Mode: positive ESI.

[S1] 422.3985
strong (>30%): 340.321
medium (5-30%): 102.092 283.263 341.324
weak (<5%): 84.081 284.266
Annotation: Composition C27H52NO2+; not identified further. (p = 0.96). It comes off at 6.8 min.
Assigned peaks: 340.321 C21H42NO2+ loss of C6H10 | 283.263 C18H35O2+ loss of C9H17N | 102.092 C5H12NO+

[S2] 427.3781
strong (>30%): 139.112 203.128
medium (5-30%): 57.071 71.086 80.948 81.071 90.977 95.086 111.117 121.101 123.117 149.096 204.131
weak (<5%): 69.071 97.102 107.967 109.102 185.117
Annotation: C26H51O4+; most likely C26H50O4 as [M+H]+. No structure assigned. Likely class: Fatty Acyls. (p = 0.95). It comes off at 6.9 min.
Assigned peaks: 203.128 C10H19O4+ | 185.117 C10H17O3+ | 149.096 C10H13O+ | 139.112 C9H15O+ | 121.101 C9H13+ | 111.117 C8H15+ | 109.102 C8H13+ | 97.102 C7H13+ | 95.086 C7H11+ | 81.071 C6H9+ | 71.086 C5H11+ | 57.071 C4H9+
Possible structures for C26H50O4 [M+H]+ (probability): bis (2ethylhexyl) sebacate, CCCCC(CC)COC(=O)CCCCCCCCC(=O)OCC(CC)CCCC: 11% | Dioctyl sebacate, CCCCCCCCOC(=O)CCCCCCCCC(=O)OCCCCCCCC: 8% | none of these: 81%

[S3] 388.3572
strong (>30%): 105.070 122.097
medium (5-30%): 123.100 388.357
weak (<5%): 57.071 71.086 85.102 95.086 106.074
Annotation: [M+H]+ of C26H45NO; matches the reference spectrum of CCCCCCCCCCCCCCCCCC(=O)NCCc1ccccc1. Chain, branch and double-bond positions are not determined. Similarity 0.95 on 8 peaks. It comes off at 7.0 min.
Assigned peaks: 388.357 C26H46NO+ (precursor) | 122.097 C8H12N+ | 105.070 C8H9+ | 95.086 C7H11+ | 85.102 C6H13+ | 71.086 C5H11+ | 57.071 C4H9+

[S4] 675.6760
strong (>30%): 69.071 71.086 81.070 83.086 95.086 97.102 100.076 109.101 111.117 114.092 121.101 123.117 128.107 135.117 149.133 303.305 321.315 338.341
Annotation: Composition C44H87N2O2+; not identified further. Likely class: Fatty Acyls. (p = 0.99). It comes off at 6.9 min.
Assigned peaks: 338.341 C22H44NO+ | 321.315 C22H41O+ | 303.305 C22H39+ | 149.133 C11H17+ | 135.117 C10H15+ | 128.107 C7H14NO+ | 121.101 C9H13+ | 114.092 C6H12NO+ | 111.117 C8H15+ | 109.101 C8H13+ | 100.076 C5H10NO+ | 97.102 C7H13+ | 95.086 C7H11+ | 83.086 C6H11+ | 81.070 C6H9+ | 71.086 C5H11+ | 69.071 C5H9+

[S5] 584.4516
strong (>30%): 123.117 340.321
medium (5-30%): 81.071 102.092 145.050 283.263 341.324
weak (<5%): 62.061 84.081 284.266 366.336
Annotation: C33H62NO7+; most likely C33H61NO7 as [M+H]+. No structure assigned. Likely class: Fatty Acyls. (p = 0.93). It comes off at 6.3 min.
Assigned peaks: 340.321 C21H42NO2+ | 283.263 C18H35O2+ | 145.050 C6H9O4+ | 102.092 C5H12NO+ | 81.071 C6H9+
Possible structures for C33H61NO7 [M+H]+ (probability): CCCCCCCCCCCCCCCC(=O)OCCN1C(C)(C)CC(OC(=O)CCC(=O)OCCO)CC1(C)C (in silico): 19% | none of these: 81%

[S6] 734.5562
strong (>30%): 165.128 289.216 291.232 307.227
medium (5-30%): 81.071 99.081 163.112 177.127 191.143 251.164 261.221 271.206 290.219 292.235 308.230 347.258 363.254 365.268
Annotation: C43H76NO8+; most likely C43H72O8 as [M+NH4]+. No structure assigned. Likely class: Fatty Acyls. (p = 0.97). It comes off at 6.4 min.
Assigned peaks: 363.254 C22H35O4+ | 347.258 C22H35O3+ | 307.227 C19H31O3+ | 291.232 C19H31O2+ | 289.216 C19H29O2+ | 271.206 C19H27O+ | 261.221 C18H29O+ | 251.164 C15H23O3+ | 191.143 C13H19O+ | 177.127 C12H17O+ | 165.128 C11H17O+ | 163.112 C11H15O+ | 99.081 C6H11O+ | 81.071 C6H9+
Possible structures for C43H72O8 [M+NH4]+ (probability): CCCCCc1cc(C)c(CCCCCCCCC(=O)OCC(CO)OC(=O)CCCCCCCCCCc2oc(CCCCCO)cc2C)o1 (in silico): 7% | CCCCCc1cc(C)c(CCCCCCCCC(=O)OC(CO)COC(=O)CCCCCCCCCCc2oc(CCCCCO)cc2C)o1 (in silico): 6% | none of these: 87%

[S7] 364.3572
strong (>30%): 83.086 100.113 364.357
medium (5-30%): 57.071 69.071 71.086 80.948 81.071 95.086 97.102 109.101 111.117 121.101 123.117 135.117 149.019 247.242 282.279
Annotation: C24H46NO+; most likely C24H45NO as [M+H]+. No structure assigned. (p = 0.84). It comes off at 6.5 min.
Assigned peaks: 364.357 C24H46NO+ (precursor) | 282.279 C18H36NO+ loss of C6H10 | 247.242 C18H31+ loss of C6H15NO | 135.117 C10H15+ | 121.101 C9H13+ | 111.117 C8H15+ | 109.101 C8H13+ | 100.113 C6H14N+ | 97.102 C7H13+ | 95.086 C7H11+ | 83.086 C6H11+ | 81.071 C6H9+ | 71.086 C5H11+ | 69.071 C5H9+ | 57.071 C4H9+

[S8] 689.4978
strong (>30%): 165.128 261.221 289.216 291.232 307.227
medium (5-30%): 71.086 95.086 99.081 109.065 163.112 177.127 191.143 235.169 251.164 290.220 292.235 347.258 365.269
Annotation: Composition C41H69O8+; not identified further. Likely class: Fatty Acyls. (p = 0.95). It comes off at 6.4 min.
Assigned peaks: 365.269 C22H37O4+ | 347.258 C22H35O3+ | 307.227 C19H31O3+ | 291.232 C19H31O2+ | 289.216 C19H29O2+ | 261.221 C18H29O+ | 251.164 C15H23O3+ | 235.169 C15H23O2+ | 191.143 C13H19O+ | 177.127 C12H17O+ | 165.128 C11H17O+ | 163.112 C11H15O+ | 109.065 C7H9O+ | 99.081 C6H11O+ | 95.086 C7H11+ | 71.086 C5H11+

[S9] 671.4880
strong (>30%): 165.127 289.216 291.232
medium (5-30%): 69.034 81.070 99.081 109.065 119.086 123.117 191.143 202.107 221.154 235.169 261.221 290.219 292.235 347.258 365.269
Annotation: C41H67O7+; most likely C41H66O7 as [M+H]+. No structure assigned. Likely class: Fatty Acyls. (p = 0.90). It comes off at 6.7 min.
Assigned peaks: 365.269 C22H37O4+ | 347.258 C22H35O3+ | 291.232 C19H31O2+ | 289.216 C19H29O2+ | 261.221 C18H29O+ | 235.169 C15H23O2+ | 221.154 C14H21O2+ | 191.143 C13H19O+ | 165.127 C11H17O+ | 119.086 C9H11+ | 109.065 C7H9O+ | 99.081 C6H11O+ | 81.070 C6H9+ | 69.034 C4H5O+

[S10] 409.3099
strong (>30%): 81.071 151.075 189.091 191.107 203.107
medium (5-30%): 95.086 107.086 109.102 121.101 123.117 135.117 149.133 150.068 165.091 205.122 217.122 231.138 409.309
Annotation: Composition C28H41O2+; not identified further. Likely class: Prenol lipids. (p = 0.99). It comes off at 6.7 min.
Assigned peaks: 409.309 C28H41O2+ (precursor) | 231.138 C15H19O2+ loss of C13H22 | 217.122 C14H17O2+ loss of C14H24 | 205.122 C13H17O2+ | 203.107 C13H15O2+ | 191.107 C12H15O2+ | 189.091 C12H13O2+ | 165.091 C10H13O2+ | 151.075 C9H11O2+ | 149.133 C11H17+ | 135.117 C10H15+ | 121.101 C9H13+ | 109.102 C8H13+ | 107.086 C8H11+ | 95.086 C7H11+ | 81.071 C6H9+
Possible structures for C28H42O3 [M+H-H2O]+ (probability): 13'-Hydroxy-gamma-tocotrienol, CC(=CCCC(C)=CCCC(C)=CCCC1(C)CCc2cc(O)c(C)c(C)c2O1)CO: 12% | none of these: 88%

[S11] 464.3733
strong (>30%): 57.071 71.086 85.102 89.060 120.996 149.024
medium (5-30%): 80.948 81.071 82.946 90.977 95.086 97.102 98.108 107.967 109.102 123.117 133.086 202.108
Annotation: Composition C28H50NO4+; not identified further. (p = 1.00). It comes off at 6.9 min.
Assigned peaks: 202.108 C9H16NO4+ | 149.024 C8H5O3+ | 109.102 C8H13+ | 97.102 C7H13+ | 95.086 C7H11+ | 85.102 C6H13+ | 81.071 C6H9+ | 71.086 C5H11+ | 57.071 C4H9+

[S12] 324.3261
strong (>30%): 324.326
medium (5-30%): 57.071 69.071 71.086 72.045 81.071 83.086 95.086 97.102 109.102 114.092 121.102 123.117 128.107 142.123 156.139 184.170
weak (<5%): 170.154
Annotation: Composition C21H42NO+; not identified further. (p = 0.99). It comes off at 6.4 min.
Assigned peaks: 324.326 C21H42NO+ (precursor) | 184.170 C11H22NO+ loss of C10H20 | 170.154 C10H20NO+ loss of C11H22 | 156.139 C9H18NO+ loss of C12H24 | 142.123 C8H16NO+ loss of C13H26 | 128.107 C7H14NO+ loss of C14H28 | 121.102 C9H13+ | 114.092 C6H12NO+ | 109.102 C8H13+ | 97.102 C7H13+ | 95.086 C7H11+ | 83.086 C6H11+ | 81.071 C6H9+ | 72.045 C3H6NO+ | 71.086 C5H11+ | 69.071 C5H9+ | 57.071 C4H9+

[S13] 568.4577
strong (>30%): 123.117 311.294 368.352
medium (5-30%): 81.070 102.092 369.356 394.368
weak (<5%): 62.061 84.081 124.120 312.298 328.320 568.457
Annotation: C33H62NO6+; most likely C33H61NO6 as [M+H]+. No structure assigned. Likely class: Fatty Acyls. (p = 0.96). It comes off at 7.2 min.
Assigned peaks: 568.457 C33H62NO6+ (precursor) | 394.368 C25H48NO2+ loss of C8H14O4 | 368.352 C23H46NO2+ | 311.294 C20H39O2+ | 102.092 C5H12NO+ | 81.070 C6H9+
Possible structures for C33H61NO6 [M+H]+ (probability): CCCCCCCCCCCCCCCCCC(=O)OCCN1C(C)(C)CC(OC(=O)CCC(=O)O)CC1(C)C (in silico): 22% | none of these: 78%

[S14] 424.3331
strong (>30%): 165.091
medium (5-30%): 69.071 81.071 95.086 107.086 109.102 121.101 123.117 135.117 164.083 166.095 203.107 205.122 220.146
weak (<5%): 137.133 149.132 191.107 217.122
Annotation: Formula only (level 4): ion C29H44O2+; adduct uncertain. It comes off at 6.9 min.
Assigned peaks: 205.122 C13H17O2+ | 203.107 C13H15O2+ | 191.107 C12H15O2+ | 165.091 C10H13O2+ | 164.083 C10H12O2+• | 149.132 C11H17+ | 137.133 C10H17+ | 135.117 C10H15+ | 121.101 C9H13+ | 109.102 C8H13+ | 107.086 C8H11+ | 95.086 C7H11+ | 81.071 C6H9+ | 69.071 C5H9+

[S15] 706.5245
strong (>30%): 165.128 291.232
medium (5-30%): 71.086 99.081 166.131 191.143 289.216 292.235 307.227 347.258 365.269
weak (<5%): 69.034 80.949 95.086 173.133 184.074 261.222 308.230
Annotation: C41H72NO8+; most likely C41H68O8 as [M+NH4]+. No structure assigned. Likely class: Fatty Acyls. (p = 0.95). It comes off at 6.4 min.
Assigned peaks: 365.269 C22H37O4+ | 347.258 C22H35O3+ | 307.227 C19H31O3+ | 291.232 C19H31O2+ | 289.216 C19H29O2+ | 261.222 C18H29O+ | 191.143 C13H19O+ | 173.133 C13H17+ | 165.128 C11H17O+ | 99.081 C6H11O+ | 71.086 C5H11+

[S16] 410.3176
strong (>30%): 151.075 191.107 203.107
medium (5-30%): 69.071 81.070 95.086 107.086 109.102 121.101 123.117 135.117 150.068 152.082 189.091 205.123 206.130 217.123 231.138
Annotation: The ion is best explained as C28H42O2+. It comes off at 6.7 min.
Assigned peaks: 231.138 C15H19O2+ loss of C13H23 | 217.123 C14H17O2+ loss of C14H25 | 206.130 C13H18O2+• | 205.123 C13H17O2+ | 203.107 C13H15O2+ | 191.107 C12H15O2+ | 189.091 C12H13O2+ | 151.075 C9H11O2+ | 135.117 C10H15+ | 121.101 C9H13+ | 109.102 C8H13+ | 107.086 C8H11+ | 95.086 C7H11+ | 81.070 C6H9+ | 69.071 C5H9+

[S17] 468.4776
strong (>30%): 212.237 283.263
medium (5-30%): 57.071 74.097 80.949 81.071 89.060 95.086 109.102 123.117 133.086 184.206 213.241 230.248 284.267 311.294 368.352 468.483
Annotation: C30H62NO2+ fits the precursor and fragments; [M+H]+ of C30H61NO2. Structure not assigned. It comes off at 6.9 min.
Assigned peaks: 468.483 C30H62NO2+ (precursor) | 368.352 C23H46NO2+ loss of C7H16 | 311.294 C20H39O2+ loss of C10H23N | 283.263 C18H35O2+ loss of C12H27N | 230.248 C14H32NO+ | 212.237 C14H30N+ | 184.206 C12H26N+ | 109.102 C8H13+ | 95.086 C7H11+ | 81.071 C6H9+ | 74.097 C4H12N+ | 57.071 C4H9+

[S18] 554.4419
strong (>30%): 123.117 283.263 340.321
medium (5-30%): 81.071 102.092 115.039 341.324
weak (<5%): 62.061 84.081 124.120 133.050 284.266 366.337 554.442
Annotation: Composition C32H60NO6+; not identified further. Likely class: Fatty Acyls. (p = 0.96). It comes off at 6.9 min.
Assigned peaks: 554.442 C32H60NO6+ (precursor) | 366.337 C23H44NO2+ loss of C9H16O4 | 340.321 C21H42NO2+ | 283.263 C18H35O2+ | 115.039 C5H7O3+ | 102.092 C5H12NO+ | 81.071 C6H9+

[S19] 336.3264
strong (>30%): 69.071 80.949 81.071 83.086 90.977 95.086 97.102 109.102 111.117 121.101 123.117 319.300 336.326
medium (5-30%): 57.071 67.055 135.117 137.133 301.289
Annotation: Ion formula probably C22H42NO+. (p = 0.72). It comes off at 7.0 min.
Assigned peaks: 336.326 C22H42NO+ (precursor) | 319.300 C22H39O+ loss of NH3 | 301.289 C22H37+ loss of H2O + NH3 | 137.133 C10H17+ loss of C12H25NO | 135.117 C10H15+ | 121.101 C9H13+ | 111.117 C8H15+ | 109.102 C8H13+ | 97.102 C7H13+ | 95.086 C7H11+ | 83.086 C6H11+ | 81.071 C6H9+ | 69.071 C5H9+ | 67.055 C5H7+ | 57.071 C4H9+

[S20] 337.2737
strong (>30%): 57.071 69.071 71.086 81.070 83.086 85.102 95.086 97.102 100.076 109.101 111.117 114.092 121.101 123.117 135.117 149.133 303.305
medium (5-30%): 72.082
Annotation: Composition C21H37O3+; not identified further. (p = 0.95). It comes off at 6.3 min.
Assigned peaks: 149.133 C11H17+ loss of C10H20O3 | 135.117 C10H15+ | 121.101 C9H13+ | 111.117 C8H15+ | 109.101 C8H13+ | 97.102 C7H13+ | 95.086 C7H11+ | 85.102 C6H13+ | 83.086 C6H11+ | 81.070 C6H9+ | 71.086 C5H11+ | 69.071 C5H9+ | 57.071 C4H9+

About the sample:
Organism or sample type: Mus musculus
Mass spectrometer: Q Exactive Plus
Material: cells
Dose: 0
Treatment: untreated control
Strain: Neuro-2a
Dataset: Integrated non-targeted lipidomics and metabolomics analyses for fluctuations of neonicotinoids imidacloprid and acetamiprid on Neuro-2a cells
